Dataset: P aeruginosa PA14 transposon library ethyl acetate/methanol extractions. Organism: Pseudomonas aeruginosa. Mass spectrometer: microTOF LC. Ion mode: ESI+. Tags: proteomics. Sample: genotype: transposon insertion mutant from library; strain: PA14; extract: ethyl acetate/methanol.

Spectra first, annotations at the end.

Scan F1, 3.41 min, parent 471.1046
102.0900 4 | 183.1039 5 | 207.0498 6 | 225.0724 5 | 226.0776 4 | 228.1333 4 | 237.0373 11 "C10H6N4NaO2+" | 244.1771 11 | 246.1545 5 | 247.0488 100 | 248.0499 11 | 253.0421 11 | 262.0513 5 | 265.0626 5 | 269.9206 5 | 273.0544 3 | 279.2574 3 | 392.2755 4
Scan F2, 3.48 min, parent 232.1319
133.0502 5 | 146.0574 10 | 147.0681 28 | 148.0492 7 | 159.0672 39 | 160.0805 7 | 164.0566 6 | 172.0830 9 | 173.0847 7 | 175.0617 100 | 176.0669 11 | 186.0484 14 | 187.0932 5 | 188.0701 18 "C11H10NO2+ (loss of C3H8)" | 189.0776 6 | 190.0429 6 | 230.1530 36 | 232.1325 98 "C14H18NO2+ (precursor)"
Scan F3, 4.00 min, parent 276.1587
132.0438 5 "C8H6NO+ (loss of C8H16O2)" | 146.0577 10 | 147.0668 15 | 159.0647 27 | 161.0659 8 | 162.0624 4 | 172.0751 7 "C11H10NO+ (loss of C5H12O2)" | 173.0812 7 | 175.0617 100 | 176.0674 13 | 178.0421 4 | 186.0910 12 "C12H12NO+ (loss of C4H10O2)" | 188.0711 17 "C11H10NO2+ (loss of C5H12O)" | 189.0808 4 | 190.0780 4 | 202.0852 13 "C12H12NO2+ (loss of C4H10O)" | 273.2040 11 | 274.1839 84
Scan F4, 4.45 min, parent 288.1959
146.0584 2 "C9H8NO+ (loss of C9H18O)" | 147.0659 2 | 158.0576 4 | 159.0671 39 | 160.0705 5 | 162.0540 9 "C9H8NO2+ (loss of C9H18)" | 172.0748 9 "C11H10NO+ (loss of C7H16O)" | 173.0794 4 | 175.0604 14 | 176.0653 3 | 186.0879 10 | 188.0692 3 "C11H10NO2+ (loss of C7H16)" | 200.0997 2 | 214.1205 1 | 270.1880 3 "C18H24NO+ (loss of H2O)" | 285.2041 2 | 286.1835 9 | 288.1973 100 "C18H26NO2+ (precursor)"
Scan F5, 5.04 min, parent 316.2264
144.0429 2 "C9H6NO+ (loss of C11H24O)" | 146.0594 3 "C9H8NO+ (loss of C11H22O)" | 158.0605 1 "C10H8NO+ (loss of C10H22O)" | 159.0681 29 | 160.0716 4 | 162.0540 11 "C9H8NO2+ (loss of C11H22)" | 172.0755 8 "C11H10NO+ (loss of C9H20O)" | 173.0848 2 | 174.0516 4 | 175.0614 13 | 176.0692 2 "C10H10NO2+ (loss of C10H20)" | 186.0891 7 "C12H12NO+ (loss of C8H18O)" | 188.0703 6 "C11H10NO2+ (loss of C9H20)" | 189.0742 2 | 200.1019 1 | 298.2157 4 "C20H28NO+ (loss of H2O)" | 314.2120 28 | 316.2289 100 "C20H30NO2+ (precursor)"

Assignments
F1 (471.1046): Ion formula C26H16N4NaO4+; adduct and structure open. Class: Diazanaphthalenes.
F2 (232.1319): C14H18NO2+; most likely C14H17NO2 as [M+H]+. No structure assigned. Class: Quinolines and derivatives.
Structure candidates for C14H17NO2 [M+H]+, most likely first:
- 1-hydroxy-2-pentylquinolin-4-one, CCCCCc1cc(=O)c2ccccc2n1O 0.19
- 3-hydroxy-2-pentyl-1H-quinolin-4-one, CCCCCc1nc2ccccc2c(O)c1O (in silico) 0.09
- none of these 0.72
F3 (276.1587): Ion formula C16H22NO3+; adduct and structure open. Class: Quinolines and derivatives.
Structure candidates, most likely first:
- 1-hydroxy-2-(7-hydroxyheptyl)quinolin-1-ium-4-ol, OCCCCCCCc1cc(O)c2ccccc2[n+]1O as [M+H]+ 0.30
- 2-heptyl-1,3-dihydroxyquinolin-4-one, CCCCCCCc1c(O)c(=O)c2ccccc2n1O as [M+H]+ 0.12
- 3-hydroxy-2-(7-hydroxyheptyl)-1H-quinolin-4-one, OCCCCCCCc1nc2ccccc2c(O)c1O as [M+H]+ (in silico) 0.06
- none of these 0.52
F4 (288.1959): Ion formula C18H26NO2+; adduct and structure open. Class: Quinolines and derivatives.
F5 (316.2264): C20H30NO2+; most likely C20H29NO2 as [M+H]+. No structure assigned. Class: Quinolines and derivatives.
Structure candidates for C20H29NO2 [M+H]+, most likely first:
- 1-hydroxy-2-undecylquinolin-4-one, CCCCCCCCCCCc1cc(=O)c2ccccc2n1O 0.50
- 3-hydroxy-2-undecyl-1H-quinolin-4-one, CCCCCCCCCCCc1[nH]c2ccccc2c(=O)c1O 0.07
- 2-decyl-1-hydroxy-3-methylquinolin-4-one, CCCCCCCCCCc1c(C)c(=O)c2ccccc2n1O 0.04
- none of these 0.39
